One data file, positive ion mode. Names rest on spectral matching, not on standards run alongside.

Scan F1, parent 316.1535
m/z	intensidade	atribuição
239.106	100	C16H15O2+ (loss of C2H7NO2)
298.144	24	C18H20NO3+ (loss of H2O)
257.117	15	C16H17O3+ (loss of C2H5NO)
216.982	11
234.993	7
221.097	7	C16H13O+ (loss of C2H9NO3)
256.134	6	C16H18NO2+ (loss of C2H4O2)
316.152	3	C18H22NO4+ precursor
211.075	3
-> Ion C18H22NO4+, likely [M+H]+ of C18H21NO4; structure open. Estimated probability 0.90. Retention 227 s.

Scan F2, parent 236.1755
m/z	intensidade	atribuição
236.176	100	C13H22N3O+ precursor
177.139	77	C11H17N2+ (loss of C2H5NO)
194.165	2
-> Composition C13H22N3O+; not identified further. Estimated probability 0.99. Retention 186 s.

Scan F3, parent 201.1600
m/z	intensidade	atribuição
145.134	100	C7H17N2O+ (loss of C3H4O)
86.097	66	C5H12N+
128.107	61	C7H14NO+ (loss of C3H7NO)
201.160	37	C10H21N2O2+ precursor
159.149	29	C8H19N2O+ (loss of C2H2O)
142.123	28	C8H16NO+ (loss of C2H5NO)
159.092	9
156.102	9
113.964	7
86.061	6	C4H8NO+
128.951	6
129.953	6
183.149	5	C10H19N2O+ (loss of H2O)
177.956	4
159.968	4
114.055	4
155.975	3
146.961	3
141.959	3
147.963	3
-> [M+H]+ of C10H20N2O2; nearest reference CCC(=O)NCCCCCNC(C)=O, or a close isomer. Retention 148 s.

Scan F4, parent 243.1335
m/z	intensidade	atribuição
102.055	100	C4H8NO2+
114.092	31	C6H12NO+
84.045	18	C4H6NO+
86.097	10	C5H12N+
202.084	5
142.086	4	C7H12NO2+
132.102	4	C6H14NO2+
197.129	3
-> Best ion formula, uncertain: C11H19N2O4+. Estimated probability 0.74. Retention 192 s.

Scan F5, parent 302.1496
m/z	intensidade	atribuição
261.123	100	C14H17N2O3+ (loss of C2H3N)
120.081	62	C8H10N+
86.061	13	C4H8NO+
114.055	9	C5H8NO2+
233.128	4
-> The ion is best explained as C16H20N3O3+. Retention 198 s.

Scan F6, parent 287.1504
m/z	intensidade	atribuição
287.150	100	C15H19N4O2+ precursor
139.098	19	C6H11N4+
122.071	14	C6H8N3+
81.045	9	C4H5N2+
165.077	4	C7H9N4O+
241.144	3	C14H17N4+ (loss of CH2O2)
140.082	1	C6H10N3O+
156.988	1
149.082	1	C7H9N4+
170.170	1
164.093	1
107.049	1	C7H7O+
96.070	1
231.287	1
170.908	1
123.079	1
124.088	1	C6H10N3+
161.098	1
-> Ion C15H19N4O2+, likely [M+H]+ of C15H18N4O2; structure open. Estimated probability 0.94. Retention 119 s.
Possible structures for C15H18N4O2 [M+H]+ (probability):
- Cc1ncc(CNC(=O)C(O)Cc2ccccc2)c(N)n1 (in silico) (0.23)
- other (0.77)

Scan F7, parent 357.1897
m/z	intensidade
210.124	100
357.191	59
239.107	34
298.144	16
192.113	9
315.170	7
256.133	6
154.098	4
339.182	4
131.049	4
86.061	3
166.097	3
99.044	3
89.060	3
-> No annotation. Retention 234 s.

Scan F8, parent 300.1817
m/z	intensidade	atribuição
300.181	100	C16H22N5O+ precursor
241.145	42	C14H17N4+ (loss of C2H5NO)
164.093	23	C7H10N5+
171.113	19
153.113	15	C7H13N4+
106.065	15	C7H8N+
224.118	13	C14H14N3+ (loss of C2H8N2O)
255.112	11
259.115	7
182.096	7	C13H12N+
283.154	6	C16H19N4O+ (loss of NH3)
155.082	6
154.065	6	C11H8N+
148.076	4	C9H10NO+
258.160	4	C15H20N3O+ (loss of CH2N2)
86.097	4	C5H12N+
199.123	4	C13H15N2+
153.102	3	C8H13N2O+
283.108	3
83.061	3	C4H7N2+
103.051	3
253.880	2
140.049	2	C10H6N+
105.034	2	C7H5O+
276.897	2
91.055	2
146.060	1
199.107	1
282.126	1
112.076	1
146.071	1
236.059	1
-> Best ion formula, uncertain: C16H22N5O+. Another ion of the same compound would help confirm this. Estimated probability 0.66. Retention 181 s.

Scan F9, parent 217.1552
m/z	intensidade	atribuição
84.081	100	C5H10N+
161.128	79	C7H17N2O2+ (loss of C3H4O)
102.092	13	C5H12NO+
217.155	10	C10H21N2O3+ precursor
171.113	9	C8H15N2O2+ (loss of C2H6O)
199.123	8
129.070	7
86.097	6	C5H12N+
114.092	4
-> Ion C10H21N2O3+, likely [M+H]+ of C10H20N2O3; structure open. Class: Carboxylic acids and derivatives. Estimated probability 0.92. Retention 176 s.
Possible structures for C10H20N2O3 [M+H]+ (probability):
- CCC(=O)N(O)CCCCCNC(C)=O (in silico) (0.15)
- other (0.85)

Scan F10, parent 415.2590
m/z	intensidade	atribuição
208.133	100	C12H18NO2+
121.065	77	C8H9O+
138.091	52	C8H12NO+
-> Composition C24H35N2O4+; not identified further. Estimated probability 1.00. Retention 236 s.

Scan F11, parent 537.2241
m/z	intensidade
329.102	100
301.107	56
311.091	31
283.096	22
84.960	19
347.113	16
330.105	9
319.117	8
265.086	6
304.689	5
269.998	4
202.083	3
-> No annotation. Retention 172 s.

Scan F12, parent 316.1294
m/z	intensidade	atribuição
298.119	100	C16H16N3O3+ (loss of H2O)
146.060	39	C9H8NO+
253.097	39	C15H13N2O2+ (loss of CH5NO2)
132.045	29	C8H6NO+
270.124	19	C15H16N3O2+ (loss of CH2O2)
252.113	16	C15H14N3O+ (loss of CH2O2 + H2O)
173.071	15	C10H9N2O+
145.076	9	C9H9N2+
125.071	8	C6H9N2O+
137.071	7	C7H9N2O+
164.071	6	C9H10NO2+
98.060	6	C5H8NO+
224.119	6	C14H14N3+ (loss of C2H4O4)
184.040	5	C11H6NO2+
158.060	5	C10H8NO+
280.108	4	C16H14N3O2+ (loss of 2 H2O)
242.129	4	C14H16N3O+ (loss of C2H2O3)
-> Ion C16H18N3O4+, likely [M+H]+ of C16H17N3O4; structure open. Estimated probability 0.98. Retention 186 s.
Possible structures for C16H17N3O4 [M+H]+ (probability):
- Asperochramide D, O=C1NC(CC2(O)C(=O)Nc3ccccc32)C(=O)N2CCCC12 (0.34)
- O=C1C2CC3(O)c4cccc(O)c4NC3N2C(=O)C2CCCN12 (in silico) (0.03)
- other (0.63)

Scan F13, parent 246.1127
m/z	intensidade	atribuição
96.045	100	C5H6NO+
91.055	36	C7H7+
119.049	32	C8H7O+
246.112	27	C14H16NO3+ precursor
110.060	13	C6H8NO+
201.160	9
228.102	7	C14H14NO2+ (loss of H2O)
145.133	4
-> Composition C14H16NO3+; not identified further. Estimated probability 0.99. Retention 145 s.

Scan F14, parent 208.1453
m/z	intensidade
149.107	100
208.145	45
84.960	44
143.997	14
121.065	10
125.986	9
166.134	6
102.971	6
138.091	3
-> No annotation. Retention 189 s.

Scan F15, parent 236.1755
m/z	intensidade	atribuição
236.176	100	C13H22N3O+ precursor
177.139	70	C11H17N2+ (loss of C2H5NO)
194.165	12	C11H20N3+ (loss of C2H2O)
-> Composition C13H22N3O+; not identified further. Estimated probability 0.99. Retention 218 s.

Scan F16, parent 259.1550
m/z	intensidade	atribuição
112.087	100	C5H10N3+
259.155	51	C14H19N4O+ precursor
158.060	9	C10H8NO+
242.129	6	C14H16N3O+ (loss of NH3)
131.049	5	C9H7O+
195.092	4
-> Ion C14H19N4O+, likely [M+H]+ of C14H18N4O; structure open. Estimated probability 0.74. Retention 178 s.

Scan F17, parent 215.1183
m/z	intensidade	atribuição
215.118	100	C13H15N2O+ precursor
133.065	12	C9H9O+ (loss of C4H6N2)
105.034	11	C7H5O+
100.076	7	C5H10NO+
197.128	3
197.071	3
83.061	3	C4H7N2+
197.108	3	C13H13N2+ (loss of H2O)
141.048	2
109.076	2	C6H9N2+
169.133	2
187.123	1	C12H15N2+ (loss of CO)
86.097	1
141.102	1
107.049	1	C7H7O+
103.054	1	C8H7+
94.029	1	C5H4NO+
-> Ion C13H15N2O+, likely [M+H]+ of C13H14N2O; structure open. Class: Organooxygen compounds. Estimated probability 0.98. Retention 154 s.
Possible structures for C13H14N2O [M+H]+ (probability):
- 2-(4-methylpyrazol-1-yl)-1-phenylpropan-1-one, Cc1cnn(C(C)C(=O)c2ccccc2)c1 (0.19)
- 2-(2-methylimidazol-1-yl)-1-phenylpropan-1-one, Cc1nccn1C(C)C(=O)c1ccccc1 (0.06)
- 2-(3-methylpyrazol-1-yl)-1-phenylpropan-1-one, Cc1ccn(C(C)C(=O)c2ccccc2)n1 (0.05)
- other (0.70)

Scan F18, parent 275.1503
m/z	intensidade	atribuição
110.072	100	C5H8N3+
86.061	99	C4H8NO+
275.150	82	C14H19N4O2+ precursor
128.082	81	C5H10N3O+
112.087	65	C5H10N3+
131.049	48	C9H7O+
257.140	34	C14H17N4O+ (loss of H2O)
148.076	26	C9H10NO+
102.067	9	C3H8N3O+
146.060	7	C9H8NO+
257.097	4
234.129	3
136.076	3
-> Formula C14H18N4O2 ([M+H]+), rings plus double bonds: 8. No structure assigned. Retention 201 s.

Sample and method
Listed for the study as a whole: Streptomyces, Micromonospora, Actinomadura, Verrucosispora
MS platform: Q Exactive
Time: 7 days
Strain: PTE-031
Medium: medium A1
Method: Q Exactive, C18, positive mode
Material: bacterial culture crude extract
Extract: ethyl acetate
Title: Bacterial extracts from Spur Estremadura
